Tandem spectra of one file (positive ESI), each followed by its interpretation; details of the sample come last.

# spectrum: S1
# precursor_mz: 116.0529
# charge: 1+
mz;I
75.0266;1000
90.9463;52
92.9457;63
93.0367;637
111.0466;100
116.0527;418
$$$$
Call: The ion is C5H10NS+. Confidence 0.99. RT 0.6 min.

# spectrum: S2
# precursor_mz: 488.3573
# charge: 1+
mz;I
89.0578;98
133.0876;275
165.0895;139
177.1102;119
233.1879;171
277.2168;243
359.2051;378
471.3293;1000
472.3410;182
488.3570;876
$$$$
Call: The ion is C26H50NO7+. Class: Benzene and substituted derivatives. Confidence 0.99. RT 9.3 min.

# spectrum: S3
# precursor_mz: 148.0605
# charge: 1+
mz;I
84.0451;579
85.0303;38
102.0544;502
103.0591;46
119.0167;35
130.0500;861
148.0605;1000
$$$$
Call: C5H9NO4, seen as [M+H]+; assigned to glutamic acid, NC(CCC(=O)O)C(=O)O. Class: Carboxylic acids and derivatives. Confidence 0.91. RT 0.3 min.
Structure candidates for C5H9NO4 [M+H]+, most likely first: glutamic acid, NC(CCC(=O)O)C(=O)O: 0.91 | other: 0.09

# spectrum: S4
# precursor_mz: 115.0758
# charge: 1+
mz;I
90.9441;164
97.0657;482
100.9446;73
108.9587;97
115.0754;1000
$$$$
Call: C6H11O2+; most likely C6H10O2 as [M+H]+. No structure assigned. Confidence 0.96. RT 0.9 min.
Structure candidates for C6H10O2 [M+H]+, most likely first: Gamma-Caprolactone, CCC1CCC(=O)O1: 0.07 | 5-Hexanolide, CC1CCCC(=O)O1: 0.04 | Cyclopentanecarboxylic acid, O=C(O)C1CCCC1: 0.04 | Hexane-2,5-dione, CC(=O)CCC(C)=O: 0.04 | 4-Methyl-2-pentenoic acid, CC(C)C=CC(=O)O: 0.04 | other: 0.77

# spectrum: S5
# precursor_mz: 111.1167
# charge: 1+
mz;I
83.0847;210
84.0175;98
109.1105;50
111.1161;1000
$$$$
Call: The ion is C8H15+. Confidence 0.94. RT 1.8 min.

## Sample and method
Organism or sample type: Citrus sinensis
Acquired on: maXis 4G
Extract: ethanol (100%)
Material: leaf
Study: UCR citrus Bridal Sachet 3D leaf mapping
Keywords: citrus, orange, HLB, greening, leaf
Repository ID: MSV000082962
